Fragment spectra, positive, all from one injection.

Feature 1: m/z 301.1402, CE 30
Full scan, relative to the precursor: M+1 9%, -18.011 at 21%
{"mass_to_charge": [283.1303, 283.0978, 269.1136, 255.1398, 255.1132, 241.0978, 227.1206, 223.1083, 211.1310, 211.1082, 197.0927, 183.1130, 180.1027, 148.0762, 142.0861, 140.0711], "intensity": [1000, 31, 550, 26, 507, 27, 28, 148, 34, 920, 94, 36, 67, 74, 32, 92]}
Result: Main product ions: 283.1303 C13H19N2O5+, 269.1136 C12H17N2O5+, 223.1083 C11H15N2O3+, 211.1082 C10H15N2O3+, 197.0927 C9H13N2O3+, 140.0711 C7H10NO2+. Composition C13H21N2O6+; not identified further. RT = 151 s

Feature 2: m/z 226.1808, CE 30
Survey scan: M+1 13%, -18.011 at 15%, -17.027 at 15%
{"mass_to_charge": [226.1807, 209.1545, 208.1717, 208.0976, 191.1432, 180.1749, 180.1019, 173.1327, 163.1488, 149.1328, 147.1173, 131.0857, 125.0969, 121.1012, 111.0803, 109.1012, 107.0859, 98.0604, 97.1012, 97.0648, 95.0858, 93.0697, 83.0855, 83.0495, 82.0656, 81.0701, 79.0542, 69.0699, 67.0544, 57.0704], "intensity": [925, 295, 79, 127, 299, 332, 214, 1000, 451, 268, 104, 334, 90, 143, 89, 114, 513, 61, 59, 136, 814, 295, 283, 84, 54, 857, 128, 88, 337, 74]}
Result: Composition C13H24NO2+; not identified further. RT = 150 s

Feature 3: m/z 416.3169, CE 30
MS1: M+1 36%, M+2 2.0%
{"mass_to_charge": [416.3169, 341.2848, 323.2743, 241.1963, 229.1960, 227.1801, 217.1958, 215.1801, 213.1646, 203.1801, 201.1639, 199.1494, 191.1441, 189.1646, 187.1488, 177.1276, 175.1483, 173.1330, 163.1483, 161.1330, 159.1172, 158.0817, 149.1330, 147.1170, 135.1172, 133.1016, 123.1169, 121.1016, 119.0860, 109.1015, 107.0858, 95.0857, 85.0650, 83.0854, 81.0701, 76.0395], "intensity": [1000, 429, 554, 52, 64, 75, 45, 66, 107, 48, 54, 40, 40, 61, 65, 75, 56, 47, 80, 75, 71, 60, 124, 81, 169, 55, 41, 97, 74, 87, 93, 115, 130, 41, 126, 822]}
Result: Fragment formulas: 341.2848 C24H37O+, 323.2743 C24H35+, 135.1172 C10H15+, 85.0650 C5H9O+, 81.0701 C6H9+, 76.0395 C2H6NO2+. Composition C26H42NO3+; not identified further. Possibly formed in the source. RT = 149 s

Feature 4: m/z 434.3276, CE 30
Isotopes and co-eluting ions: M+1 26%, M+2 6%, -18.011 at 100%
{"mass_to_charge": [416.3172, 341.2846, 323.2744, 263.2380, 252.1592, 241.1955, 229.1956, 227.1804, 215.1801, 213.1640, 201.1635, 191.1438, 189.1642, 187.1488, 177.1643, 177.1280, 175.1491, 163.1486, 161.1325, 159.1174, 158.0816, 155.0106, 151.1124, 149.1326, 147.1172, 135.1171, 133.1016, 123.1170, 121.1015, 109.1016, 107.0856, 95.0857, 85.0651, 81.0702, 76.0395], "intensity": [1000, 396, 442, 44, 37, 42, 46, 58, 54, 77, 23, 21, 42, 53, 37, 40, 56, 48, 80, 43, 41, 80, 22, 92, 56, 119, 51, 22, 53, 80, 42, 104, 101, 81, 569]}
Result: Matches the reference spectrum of Glycolithocholic acid. Formula C26H43NO4, ion [M+H]+, structure CC(CCC(=O)NCC(=O)O)C1CCC2C3CCC4CC(O)CCC4(C)C3CCC12C. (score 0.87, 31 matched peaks). RT = 152 s

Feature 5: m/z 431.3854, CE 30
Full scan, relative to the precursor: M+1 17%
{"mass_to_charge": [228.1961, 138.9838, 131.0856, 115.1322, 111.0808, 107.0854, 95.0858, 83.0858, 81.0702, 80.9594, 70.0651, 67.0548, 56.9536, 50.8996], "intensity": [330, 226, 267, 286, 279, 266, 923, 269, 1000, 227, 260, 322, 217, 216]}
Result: Formula only (level 4): ion C24H51N2O4+; adduct uncertain. RT = 154 s

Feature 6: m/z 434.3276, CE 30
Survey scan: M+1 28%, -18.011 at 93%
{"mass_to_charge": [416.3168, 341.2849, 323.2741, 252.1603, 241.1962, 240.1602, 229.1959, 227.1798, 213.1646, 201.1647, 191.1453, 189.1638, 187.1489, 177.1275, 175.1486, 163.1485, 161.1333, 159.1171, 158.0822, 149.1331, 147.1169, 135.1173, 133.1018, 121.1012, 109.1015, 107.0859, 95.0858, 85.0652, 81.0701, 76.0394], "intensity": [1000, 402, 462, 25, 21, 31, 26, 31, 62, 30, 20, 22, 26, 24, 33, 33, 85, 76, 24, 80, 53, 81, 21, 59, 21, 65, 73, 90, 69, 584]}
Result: [M+H]+ of Glycolithocholic acid (C26H43NO4); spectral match. CC(CCC(=O)NCC(=O)O)C1CCC2C3CCC4CC(O)CCC4(C)C3CCC12C. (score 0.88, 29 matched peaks). RT = 149 s

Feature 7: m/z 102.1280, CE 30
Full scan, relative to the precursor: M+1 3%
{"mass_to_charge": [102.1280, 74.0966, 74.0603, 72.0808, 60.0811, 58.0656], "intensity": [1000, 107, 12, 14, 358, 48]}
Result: Fragments: 74.0966 C4H12N+, 60.0811 C3H10N+, 58.0656 C3H8N+. Composition C6H16N+; not identified further. RT = 152 s

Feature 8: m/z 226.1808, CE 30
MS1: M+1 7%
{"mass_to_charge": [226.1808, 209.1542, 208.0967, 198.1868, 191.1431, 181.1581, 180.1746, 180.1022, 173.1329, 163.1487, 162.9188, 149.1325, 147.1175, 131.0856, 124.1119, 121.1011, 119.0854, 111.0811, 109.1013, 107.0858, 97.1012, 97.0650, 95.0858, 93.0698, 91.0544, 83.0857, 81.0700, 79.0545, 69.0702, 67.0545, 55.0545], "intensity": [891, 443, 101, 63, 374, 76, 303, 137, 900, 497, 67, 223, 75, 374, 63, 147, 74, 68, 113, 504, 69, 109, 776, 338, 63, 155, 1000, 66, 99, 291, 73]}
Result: Fragments: 173.1329 C13H17+, 107.0858 C8H11+, 95.0858 C7H11+, 81.0700 C6H9+. Composition C13H24NO2+; not identified further. RT = 153 s

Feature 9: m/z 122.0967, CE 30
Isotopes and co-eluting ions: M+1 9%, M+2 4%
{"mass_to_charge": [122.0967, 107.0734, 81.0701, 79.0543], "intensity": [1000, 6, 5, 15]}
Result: Main product ions: 81.0701 C6H9+, 79.0543 C6H7+. Composition C8H12N+; not identified further. RT = 148 s

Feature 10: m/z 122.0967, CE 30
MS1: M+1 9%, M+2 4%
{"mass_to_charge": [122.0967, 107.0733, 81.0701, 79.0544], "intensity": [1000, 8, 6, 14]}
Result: Composition C8H12N+; not identified further. RT = 152 s

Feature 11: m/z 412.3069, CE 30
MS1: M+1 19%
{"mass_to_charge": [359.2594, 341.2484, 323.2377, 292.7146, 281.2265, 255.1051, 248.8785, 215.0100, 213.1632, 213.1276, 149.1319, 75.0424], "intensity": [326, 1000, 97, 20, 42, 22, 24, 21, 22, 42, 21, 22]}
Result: Composition C23H42NO5+; not identified further. RT = 149 s

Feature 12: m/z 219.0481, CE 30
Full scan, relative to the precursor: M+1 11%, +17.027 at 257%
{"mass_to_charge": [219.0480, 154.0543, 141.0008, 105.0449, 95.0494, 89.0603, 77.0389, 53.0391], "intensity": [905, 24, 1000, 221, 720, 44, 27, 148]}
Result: Composition C12H11O2S+; not identified further. Class: Benzene and substituted derivatives. RT = 152 s

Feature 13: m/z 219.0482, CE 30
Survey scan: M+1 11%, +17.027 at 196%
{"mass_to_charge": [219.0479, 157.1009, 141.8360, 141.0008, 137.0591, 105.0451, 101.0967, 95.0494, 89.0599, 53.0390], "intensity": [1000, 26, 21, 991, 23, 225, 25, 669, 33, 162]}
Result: Fragments: 141.0008 C6H5O2S+, 95.0494 C6H7O+, 53.0390 C4H5+. Ion C12H11O2S+, likely [M+H]+ of C12H10O2S; structure open. Class: Benzene and substituted derivatives. RT = 148 s.
Candidates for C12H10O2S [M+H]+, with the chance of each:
  Diphenylsulfone, O=S(=O)(c1ccccc1)c1ccccc1: 0.45
  something else: 0.55

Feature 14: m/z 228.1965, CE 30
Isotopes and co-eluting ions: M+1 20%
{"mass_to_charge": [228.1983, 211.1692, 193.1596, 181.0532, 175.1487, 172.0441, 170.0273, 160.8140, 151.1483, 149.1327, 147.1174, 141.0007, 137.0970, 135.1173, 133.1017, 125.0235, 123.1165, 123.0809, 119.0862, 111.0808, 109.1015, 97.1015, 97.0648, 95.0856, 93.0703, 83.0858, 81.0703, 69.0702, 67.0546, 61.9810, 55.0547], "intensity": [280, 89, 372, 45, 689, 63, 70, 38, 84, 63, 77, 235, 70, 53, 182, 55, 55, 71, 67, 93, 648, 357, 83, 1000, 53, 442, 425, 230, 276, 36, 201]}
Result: Peaks explained: 175.1487 C13H19+, 109.1015 C8H13+, 95.0856 C7H11+, 83.0858 C6H11+. Composition C13H26NO2+; not identified further. RT = 151 s

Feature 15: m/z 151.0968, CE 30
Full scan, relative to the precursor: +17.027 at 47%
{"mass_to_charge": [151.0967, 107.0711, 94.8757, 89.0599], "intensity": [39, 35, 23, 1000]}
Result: Ion C6H15O4+, likely [M+H]+ of C6H14O4; structure open. RT = 153 s.
Candidates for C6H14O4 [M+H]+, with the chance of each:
  Triethylene glycol, OCCOCCOCCO: 0.41
  something else: 0.59

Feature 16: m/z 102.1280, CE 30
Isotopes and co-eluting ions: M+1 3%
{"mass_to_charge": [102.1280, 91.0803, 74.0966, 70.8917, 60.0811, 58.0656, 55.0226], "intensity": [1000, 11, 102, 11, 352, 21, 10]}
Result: Composition C6H16N+; not identified further. Class: Organonitrogen compounds. RT = 149 s

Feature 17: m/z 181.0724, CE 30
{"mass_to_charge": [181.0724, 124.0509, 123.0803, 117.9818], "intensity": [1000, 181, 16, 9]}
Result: Ion C7H9N4O2+, likely [M+H]+ of C7H8N4O2; structure open. RT = 148 s.
Candidates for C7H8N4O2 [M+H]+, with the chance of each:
  Theophylline, Cn1c(=O)c2[nH]cnc2n(C)c1=O: 0.41
  Paraxanthine, Cn1c(O)nc2ncn(C)c2c1=O: 0.12
  Cn1c2ncnc-2c(O)n(C)c1=O: 0.06
  something else: 0.41

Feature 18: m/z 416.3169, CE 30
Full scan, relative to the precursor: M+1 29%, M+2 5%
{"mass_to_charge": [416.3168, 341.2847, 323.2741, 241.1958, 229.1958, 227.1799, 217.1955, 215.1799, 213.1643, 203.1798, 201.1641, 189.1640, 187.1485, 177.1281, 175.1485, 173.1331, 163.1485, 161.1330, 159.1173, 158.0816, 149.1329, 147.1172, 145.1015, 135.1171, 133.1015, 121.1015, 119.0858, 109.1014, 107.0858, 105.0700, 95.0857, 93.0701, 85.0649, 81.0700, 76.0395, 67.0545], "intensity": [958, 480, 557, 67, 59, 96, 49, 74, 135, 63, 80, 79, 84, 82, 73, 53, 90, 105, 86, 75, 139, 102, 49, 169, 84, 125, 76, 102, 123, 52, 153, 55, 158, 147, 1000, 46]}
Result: Composition C26H42NO3+; not identified further. Possibly formed in the source. RT = 152 s

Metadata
Source: Homo sapiens
Acquired on: Thermo Q Exactive Plus Orbitrap
Material: jejunum lumen supernatant
Time: time point 12
Method: HILIC, positive mode
This injection: factor: Time point 12
Data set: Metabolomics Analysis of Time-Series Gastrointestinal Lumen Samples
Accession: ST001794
